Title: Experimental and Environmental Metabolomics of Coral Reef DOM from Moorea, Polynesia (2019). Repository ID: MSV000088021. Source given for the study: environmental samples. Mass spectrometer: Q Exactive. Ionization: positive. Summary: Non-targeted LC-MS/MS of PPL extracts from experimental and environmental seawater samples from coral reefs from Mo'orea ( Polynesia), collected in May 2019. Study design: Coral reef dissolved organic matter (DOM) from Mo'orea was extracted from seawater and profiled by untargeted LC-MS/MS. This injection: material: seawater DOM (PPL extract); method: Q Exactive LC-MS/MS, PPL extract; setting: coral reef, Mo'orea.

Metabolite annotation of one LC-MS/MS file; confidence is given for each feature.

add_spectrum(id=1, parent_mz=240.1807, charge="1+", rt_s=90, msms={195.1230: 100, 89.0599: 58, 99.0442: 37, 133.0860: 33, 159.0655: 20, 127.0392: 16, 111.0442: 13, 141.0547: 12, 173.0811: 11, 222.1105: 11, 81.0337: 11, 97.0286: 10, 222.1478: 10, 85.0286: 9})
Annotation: Likely formula C10H22O5 ([M+NH4]+, ion C10H26NO5+).
Peaks: m/z 195.1230 C8H19O5+ (loss of C2H7N); m/z 111.0442 C6H7O2+; m/z 99.0442 C5H7O2+; m/z 97.0286 C5H5O2+; m/z 89.0599 C4H9O2+; m/z 85.0286 C4H5O2+; m/z 81.0337 C5H5O+

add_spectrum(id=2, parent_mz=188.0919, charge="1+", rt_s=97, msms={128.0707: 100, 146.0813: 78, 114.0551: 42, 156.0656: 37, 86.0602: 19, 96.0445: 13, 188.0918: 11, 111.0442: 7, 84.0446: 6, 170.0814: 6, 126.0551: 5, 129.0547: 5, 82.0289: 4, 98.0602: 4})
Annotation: Composition C8H14NO4+; not identified further. Class: Organooxygen compounds.
Peaks: m/z 188.0918 C8H14NO4+ (precursor); m/z 170.0814 C8H12NO3+ (loss of H2O); m/z 156.0656 C7H10NO3+ (loss of CH4O); m/z 146.0813 C6H12NO3+ (loss of C2H2O); m/z 129.0547 C6H9O3+ (loss of C2H5NO); m/z 128.0707 C6H10NO2+ (loss of C2H4O2); m/z 126.0551 C6H8NO2+ (loss of C2H6O2); m/z 114.0551 C5H8NO2+ (loss of C3H6O2); m/z 111.0442 C6H7O2+ (loss of C2H7NO2); m/z 96.0445 C5H6NO+ (loss of C3H8O3); m/z 86.0602 C4H8NO+; m/z 84.0446 C4H6NO+; m/z 82.0289 C4H4NO+

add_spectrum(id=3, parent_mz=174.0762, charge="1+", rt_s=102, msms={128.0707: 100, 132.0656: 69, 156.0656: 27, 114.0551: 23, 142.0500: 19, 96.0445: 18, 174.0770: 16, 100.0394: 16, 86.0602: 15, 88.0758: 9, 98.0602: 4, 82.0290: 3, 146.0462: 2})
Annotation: Likely formula C7H11NO4 ([M+H]+, ion C7H12NO4+).
Peaks: m/z 174.0770 C7H12NO4+ (precursor); m/z 156.0656 C7H10NO3+ (loss of H2O); m/z 142.0500 C6H8NO3+ (loss of CH4O); m/z 132.0656 C5H10NO3+ (loss of C2H2O); m/z 128.0707 C6H10NO2+ (loss of CH2O2); m/z 114.0551 C5H8NO2+ (loss of C2H4O2); m/z 100.0394 C4H6NO2+ (loss of C3H6O2); m/z 98.0602 C5H8NO+ (loss of C2H4O3); m/z 96.0445 C5H6NO+ (loss of C2H6O3); m/z 88.0758 C4H10NO+ (loss of C3H2O3); m/z 86.0602 C4H8NO+ (loss of C3H4O3)

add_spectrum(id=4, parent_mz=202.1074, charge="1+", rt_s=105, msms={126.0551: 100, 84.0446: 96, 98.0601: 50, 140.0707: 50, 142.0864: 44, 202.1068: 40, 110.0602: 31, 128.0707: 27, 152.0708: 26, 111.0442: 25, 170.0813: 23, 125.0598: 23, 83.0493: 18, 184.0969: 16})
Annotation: Composition C9H16NO4+; not identified further.
Peaks: m/z 202.1068 C9H16NO4+ (precursor); m/z 184.0969 C9H14NO3+ (loss of H2O); m/z 170.0813 C8H12NO3+ (loss of CH4O); m/z 152.0708 C8H10NO2+ (loss of CH6O2); m/z 142.0864 C7H12NO2+ (loss of C2H4O2); m/z 140.0707 C7H10NO2+ (loss of C2H6O2); m/z 128.0707 C6H10NO2+ (loss of C3H6O2); m/z 126.0551 C6H8NO2+ (loss of C3H8O2); m/z 125.0598 C7H9O2+ (loss of C2H7NO2); m/z 111.0442 C6H7O2+ (loss of C3H9NO2); m/z 110.0602 C6H8NO+ (loss of C3H8O3); m/z 98.0601 C5H8NO+; m/z 84.0446 C4H6NO+; m/z 83.0493 C5H7O+

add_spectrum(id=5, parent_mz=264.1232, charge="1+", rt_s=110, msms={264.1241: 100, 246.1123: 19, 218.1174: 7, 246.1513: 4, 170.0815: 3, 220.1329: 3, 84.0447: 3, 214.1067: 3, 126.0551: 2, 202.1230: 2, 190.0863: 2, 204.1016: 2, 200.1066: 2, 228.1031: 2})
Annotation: Composition C14H18NO4+; not identified further.
Peaks: m/z 264.1241 C14H18NO4+ (precursor); m/z 246.1123 C14H16NO3+ (loss of H2O); m/z 228.1031 C14H14NO2+ (loss of 2 H2O); m/z 220.1329 C13H18NO2+ (loss of CO2); m/z 218.1174 C13H16NO2+ (loss of CH2O2); m/z 214.1067 C10H16NO4+ (loss of C4H2); m/z 204.1016 C12H14NO2+ (loss of C2H4O2); m/z 202.1230 C13H16NO+ (loss of CH2O3); m/z 200.1066 C13H14NO+ (loss of CH2O2 + H2O); m/z 190.0863 C11H12NO2+ (loss of C3H6O2); m/z 170.0815 C8H12NO3+ (loss of C6H6O); m/z 126.0551 C6H8NO2+; m/z 84.0447 C4H6NO+

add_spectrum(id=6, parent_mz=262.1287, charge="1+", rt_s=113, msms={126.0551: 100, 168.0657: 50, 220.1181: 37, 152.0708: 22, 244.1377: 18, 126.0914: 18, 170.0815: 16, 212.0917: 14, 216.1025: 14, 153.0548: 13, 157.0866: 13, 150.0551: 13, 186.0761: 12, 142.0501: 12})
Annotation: Composition C11H20NO6+; not identified further.
Peaks: m/z 220.1181 C9H18NO5+ (loss of C2H2O); m/z 212.0917 C10H14NO4+ (loss of CH6O2); m/z 186.0761 C8H12NO4+ (loss of C3H8O2); m/z 170.0815 C8H12NO3+ (loss of C3H8O3); m/z 168.0657 C8H10NO3+ (loss of C3H10O3); m/z 157.0866 C8H13O3+; m/z 153.0548 C8H9O3+; m/z 152.0708 C8H10NO2+; m/z 150.0551 C8H8NO2+; m/z 142.0501 C6H8NO3+; m/z 126.0914 C7H12NO+; m/z 126.0551 C6H8NO2+

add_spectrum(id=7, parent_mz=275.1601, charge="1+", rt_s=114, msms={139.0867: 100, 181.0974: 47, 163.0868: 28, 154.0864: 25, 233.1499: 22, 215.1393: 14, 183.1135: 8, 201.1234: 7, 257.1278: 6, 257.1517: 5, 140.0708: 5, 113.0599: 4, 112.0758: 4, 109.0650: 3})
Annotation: Composition C12H23N2O5+; not identified further.
Peaks: m/z 233.1499 C10H21N2O4+ (loss of C2H2O); m/z 215.1393 C10H19N2O3+ (loss of C2H4O2); m/z 201.1234 C9H17N2O3+ (loss of C3H6O2); m/z 183.1135 C9H15N2O2+ (loss of C3H8O3); m/z 181.0974 C9H13N2O2+ (loss of C3H10O3); m/z 163.0868 C9H11N2O+; m/z 154.0864 C8H12NO2+; m/z 140.0708 C7H10NO2+; m/z 139.0867 C7H11N2O+

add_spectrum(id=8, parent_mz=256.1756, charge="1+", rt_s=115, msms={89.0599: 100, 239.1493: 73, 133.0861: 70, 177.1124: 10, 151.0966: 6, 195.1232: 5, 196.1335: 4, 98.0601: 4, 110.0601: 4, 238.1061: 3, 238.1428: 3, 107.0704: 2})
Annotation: [M+NH4]+ of C10H22O6: pentaethylene glycol, OCCOCCOCCOCCOCCO.
Structure candidates for C10H22O6 [M+NH4]+, most likely first: pentaethylene glycol, OCCOCCOCCOCCOCCO: 91%; other: 9%
Peaks: m/z 239.1493 C10H23O6+ (loss of NH3); m/z 195.1232 C8H19O5+ (*OCCOCCOCCOCCO); m/z 177.1124 C8H17O4+ (*CCOCCOCCOCCO); m/z 151.0966 C6H15O4+ (*OCCOCCOCCO); m/z 89.0599 C4H9O2+ (*CCOCCO)

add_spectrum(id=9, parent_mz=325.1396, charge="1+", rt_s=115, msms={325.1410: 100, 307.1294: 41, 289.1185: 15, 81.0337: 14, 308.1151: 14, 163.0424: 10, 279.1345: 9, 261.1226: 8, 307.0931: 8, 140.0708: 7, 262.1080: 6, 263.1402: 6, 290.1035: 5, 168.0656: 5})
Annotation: Composition C15H21N2O6+; not identified further.
Peaks: m/z 325.1410 C15H21N2O6+ (precursor); m/z 307.1294 C15H19N2O5+ (loss of H2O); m/z 290.1035 C15H16NO5+ (loss of H2O + NH3); m/z 289.1185 C15H17N2O4+ (loss of 2 H2O); m/z 279.1345 C14H19N2O4+ (loss of CH2O2); m/z 263.1402 C14H19N2O3+ (loss of CH2O3); m/z 262.1080 C14H16NO4+ (loss of CH5NO2); m/z 168.0656 C8H10NO3+; m/z 140.0708 C7H10NO2+; m/z 81.0337 C5H5O+

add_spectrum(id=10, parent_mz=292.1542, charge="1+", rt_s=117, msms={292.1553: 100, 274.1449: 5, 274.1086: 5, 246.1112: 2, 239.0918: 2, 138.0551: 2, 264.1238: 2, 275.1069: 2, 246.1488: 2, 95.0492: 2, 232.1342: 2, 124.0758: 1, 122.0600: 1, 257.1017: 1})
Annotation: Composition C16H22NO4+; not identified further.
Structure candidates for C16H21NO4 [M+H]+, most likely first: COc1ccc(NC(=O)CC2(CC(=O)O)CCCC2)cc1: 13%; CN(C(=O)CC1(CC(=O)O)CCCC1)c1ccc(O)cc1: 11%; other: 76%
Peaks: m/z 292.1553 C16H22NO4+ (precursor); m/z 274.1449 C16H20NO3+ (loss of H2O); m/z 264.1238 C14H18NO4+ (loss of C2H4); m/z 246.1488 C15H20NO2+ (loss of CH2O2); m/z 232.1342 C14H18NO2+ (loss of C2H4O2); m/z 138.0551 C7H8NO2+; m/z 124.0758 C7H10NO+; m/z 122.0600 C7H8NO+; m/z 95.0492 C6H7O+

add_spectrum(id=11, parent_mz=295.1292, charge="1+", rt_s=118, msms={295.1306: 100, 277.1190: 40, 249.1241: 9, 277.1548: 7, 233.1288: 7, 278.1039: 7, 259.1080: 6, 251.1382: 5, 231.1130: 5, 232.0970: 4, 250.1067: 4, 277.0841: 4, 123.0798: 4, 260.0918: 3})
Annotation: Composition C14H19N2O5+; not identified further.
Peaks: m/z 295.1306 C14H19N2O5+ (precursor); m/z 277.1190 C14H17N2O4+ (loss of H2O); m/z 260.0918 C14H14NO4+ (loss of H2O + NH3); m/z 259.1080 C14H15N2O3+ (loss of 2 H2O); m/z 250.1067 C13H16NO4+ (loss of CH3NO); m/z 249.1241 C13H17N2O3+ (loss of CH2O2); m/z 233.1288 C13H17N2O2+ (loss of CH2O3); m/z 232.0970 C13H14NO3+ (loss of CH5NO2); m/z 231.1130 C13H15N2O2+ (loss of CH2O2 + H2O); m/z 123.0798 C8H11O+

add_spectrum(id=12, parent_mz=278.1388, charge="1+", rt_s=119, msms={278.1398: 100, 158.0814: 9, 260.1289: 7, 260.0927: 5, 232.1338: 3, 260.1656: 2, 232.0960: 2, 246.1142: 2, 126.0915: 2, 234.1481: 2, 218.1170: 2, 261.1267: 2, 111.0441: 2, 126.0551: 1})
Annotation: Composition C15H20NO4+; not identified further.
Peaks: m/z 278.1398 C15H20NO4+ (precursor); m/z 260.1289 C15H18NO3+ (loss of H2O); m/z 232.1338 C14H18NO2+ (loss of CH2O2); m/z 218.1170 C13H16NO2+ (loss of C2H4O2); m/z 158.0814 C7H12NO3+; m/z 126.0915 C7H12NO+; m/z 126.0551 C6H8NO2+; m/z 111.0441 C6H7O2+
